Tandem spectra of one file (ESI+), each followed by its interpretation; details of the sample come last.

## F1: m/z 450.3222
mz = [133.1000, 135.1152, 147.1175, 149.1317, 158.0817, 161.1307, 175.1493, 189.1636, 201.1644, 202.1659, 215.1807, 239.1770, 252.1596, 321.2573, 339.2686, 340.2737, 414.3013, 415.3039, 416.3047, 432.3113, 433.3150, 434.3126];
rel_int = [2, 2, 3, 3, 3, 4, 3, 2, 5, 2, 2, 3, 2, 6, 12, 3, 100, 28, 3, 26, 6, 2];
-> Putatively Glycoursodeoxycholic acid (C26H43NO5, [M+H]+): CC(CCC(=O)NCC(=O)O)C1CCC2C3C(O)CC4CC(O)CCC4(C)C3CCC12C. Observed at 4.7 min.
Assigned peaks: 135.1152 C10H15+; 147.1175 C11H15+; 158.0817 C7H12NO3+ (piece *C(C)CCC(=O)NCC(=O)O); 161.1307 C12H17+; 189.1636 C14H21+; 201.1644 C15H21+; 239.1770 C18H23+; 252.1596 C14H22NO3+; 321.2573 C24H33+; 339.2686 C24H35O+; 414.3013 C26H40NO3+ loss of 2 H2O; 432.3113 C26H42NO4+ loss of H2O

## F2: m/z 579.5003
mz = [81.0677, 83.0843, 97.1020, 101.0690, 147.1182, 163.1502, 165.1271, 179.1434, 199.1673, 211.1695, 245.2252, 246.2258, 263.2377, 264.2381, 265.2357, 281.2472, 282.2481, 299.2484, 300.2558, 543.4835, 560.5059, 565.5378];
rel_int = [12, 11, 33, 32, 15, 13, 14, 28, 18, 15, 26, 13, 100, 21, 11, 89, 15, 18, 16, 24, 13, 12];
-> Ion formula C36H67O5+; adduct and structure open. Observed at 8.7 min.
Assigned peaks: 83.0843 C6H11+; 97.1020 C7H13+; 165.1271 C11H17O+; 179.1434 C12H19O+; 199.1673 C12H23O2+; 211.1695 C13H23O2+; 245.2252 C18H29+; 263.2377 C18H31O+; 281.2472 C18H33O2+

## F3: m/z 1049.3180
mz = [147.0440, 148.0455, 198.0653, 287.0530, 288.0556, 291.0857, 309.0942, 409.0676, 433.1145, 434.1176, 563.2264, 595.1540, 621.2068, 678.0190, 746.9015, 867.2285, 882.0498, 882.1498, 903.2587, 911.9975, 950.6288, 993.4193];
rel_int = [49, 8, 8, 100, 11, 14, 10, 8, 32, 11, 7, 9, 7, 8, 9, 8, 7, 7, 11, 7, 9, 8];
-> Likely formula C48H56O26 ([M+H]+, ion C48H57O26+). Class: Flavonoids. Observed at 2.8 min.
Assigned peaks: 147.0440 C9H7O2+; 287.0530 C15H11O6+; 291.0857 C15H15O6+; 309.0942 C15H17O7+; 409.0676 C25H13O6+; 867.2285 C42H43O20+; 903.2587 C42H47O22+
Ranked candidates for C48H56O26 [M+H]+: CC1OC(Oc2cc(O)c3c(=O)c(OC4OC(COC5OC(COC(=O)C=Cc6ccc(O)cc6)C(O)C(O)C5O)C(O)C(O)C4OC4OC(C)C(O)C(O)C4O)c(-c4ccc(O)cc4)oc3c2)C(O)C(O)C1O (in silico), p=0.07; CC1OC(OCC2OC(Oc3c(-c4ccc(O)cc4)oc4cc(OC5OC(C)C(O)C(O)C5O)cc(O)c4c3=O)C(OC3OC(COC(=O)C=Cc4ccc(O)cc4)C(O)C(O)C3O)C(O)C2O)C(O)C(O)C1O (in silico), p=0.06; CC1OC(Oc2cc(O)c3c(=O)c(OC4OC(COC5OC(C)C(OC(=O)C=Cc6ccc(O)cc6)C(OC6OC(CO)C(O)C(O)C6O)C5O)C(O)C(O)C4O)c(-c4ccc(O)cc4)oc3c2)C(O)C(O)C1O, p=0.03; none of these, p=0.84

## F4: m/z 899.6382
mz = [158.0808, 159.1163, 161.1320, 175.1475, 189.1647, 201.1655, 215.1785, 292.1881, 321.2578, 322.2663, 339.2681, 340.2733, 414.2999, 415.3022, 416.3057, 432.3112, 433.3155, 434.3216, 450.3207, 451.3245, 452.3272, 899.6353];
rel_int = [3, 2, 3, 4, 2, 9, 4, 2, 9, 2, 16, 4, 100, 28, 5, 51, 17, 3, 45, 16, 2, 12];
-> Ion formula C52H87N2O10+; adduct and structure open. Observed at 4.7 min.
Assigned peaks: 175.1475 C13H19+; 321.2578 C24H33+; 339.2681 C24H35O+; 414.2999 C26H40NO3+; 432.3112 C26H42NO4+; 450.3207 C26H44NO5+; 899.6353 C52H87N2O10+ precursor

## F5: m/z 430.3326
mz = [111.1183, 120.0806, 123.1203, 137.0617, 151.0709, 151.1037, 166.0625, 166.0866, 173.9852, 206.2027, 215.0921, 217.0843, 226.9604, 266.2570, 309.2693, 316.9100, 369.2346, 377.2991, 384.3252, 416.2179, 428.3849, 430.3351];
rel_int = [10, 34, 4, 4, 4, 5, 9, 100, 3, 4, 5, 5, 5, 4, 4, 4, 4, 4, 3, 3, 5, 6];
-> Ion formula C27H44NO3+; adduct and structure open. Observed at 7.6 min.
Assigned peaks: 120.0806 C8H10N+; 166.0866 C9H12NO2+; 217.0843 C13H13O3+

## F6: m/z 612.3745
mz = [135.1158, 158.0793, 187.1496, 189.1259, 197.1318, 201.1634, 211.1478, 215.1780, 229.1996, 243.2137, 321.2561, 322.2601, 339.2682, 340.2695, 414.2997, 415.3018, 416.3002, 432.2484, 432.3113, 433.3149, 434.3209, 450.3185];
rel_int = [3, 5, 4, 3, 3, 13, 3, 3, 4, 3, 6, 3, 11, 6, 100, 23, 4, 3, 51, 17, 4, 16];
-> Likely formula C32H53NO10 ([M+H]+, ion C32H54NO10+). Class: Steroids and steroid derivatives. Observed at 4.2 min.
Assigned peaks: 158.0793 C7H12NO3+; 201.1634 C15H21+; 321.2561 C24H33+; 339.2682 C24H35O+; 414.2997 C26H40NO3+; 416.3002 C22H42NO6+; 432.3113 C26H42NO4+; 450.3185 C26H44NO5+
Ranked candidates for C32H53NO10 [M+H]+: CC(CCC(=O)NCC(=O)O)C1CCC2C3C(O)CC4CC(OC5OC(CO)C(O)C(O)C5O)CCC4(C)C3CCC12C (in silico), p=0.09; CC(CCC(=O)NCC(=O)O)C1CCC2C3CCC4CC(OC5OC(CO)C(O)C(O)C5O)CCC4(C)C3CC(O)C12C, p=0.06; CC(CCC(=O)NCC(=O)O)C1CCC2C3C(OC4OC(CO)C(O)C(O)C4O)CC4CC(O)CCC4(C)C3CCC12C (in silico), p=0.03; none of these, p=0.82

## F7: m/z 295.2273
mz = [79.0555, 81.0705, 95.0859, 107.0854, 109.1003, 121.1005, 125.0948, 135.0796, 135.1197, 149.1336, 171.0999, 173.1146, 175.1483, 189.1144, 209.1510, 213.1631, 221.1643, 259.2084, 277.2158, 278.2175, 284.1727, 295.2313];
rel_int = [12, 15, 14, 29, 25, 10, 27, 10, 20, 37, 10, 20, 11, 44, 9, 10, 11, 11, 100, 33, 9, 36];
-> Ion formula C18H31O3+; adduct and structure open. Observed at 5.9 min.
Assigned peaks: 81.0705 C6H9+; 95.0859 C7H11+; 107.0854 C8H11+; 109.1003 C8H13+; 121.1005 C9H13+; 125.0948 C8H13O+; 135.0796 C9H11O+; 171.0999 C9H15O3+; 175.1483 C13H19+; 209.1510 C13H21O2+ loss of C5H10O; 213.1631 C16H21+ loss of C2H10O3; 277.2158 C18H29O2+ loss of H2O

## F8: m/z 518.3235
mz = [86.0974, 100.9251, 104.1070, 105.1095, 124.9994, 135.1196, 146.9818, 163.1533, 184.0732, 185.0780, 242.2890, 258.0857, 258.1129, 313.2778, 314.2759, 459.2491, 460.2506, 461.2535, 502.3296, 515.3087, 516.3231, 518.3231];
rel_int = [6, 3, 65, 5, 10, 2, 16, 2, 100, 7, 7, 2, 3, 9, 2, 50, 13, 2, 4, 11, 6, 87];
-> Ion formula C24H50NNaO7P+; adduct and structure open. Class: Glycerophospholipids. Observed at 6.1 min.
Assigned peaks: 86.0974 C5H12N+; 104.1070 C5H14NO+; 146.9818 C2H5NaO4P+; 459.2491 C21H41NaO7P+ loss of C3H9N; 518.3231 C24H50NNaO7P+ precursor

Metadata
Species: Homo sapiens
Mass spectrometer: impact
Extract: ethanol-water (9:1)
Material: feces
Method: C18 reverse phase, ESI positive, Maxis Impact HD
Clinical group: healthy
Time: day 12
Dataset: Malawi Legume Study
MassIVE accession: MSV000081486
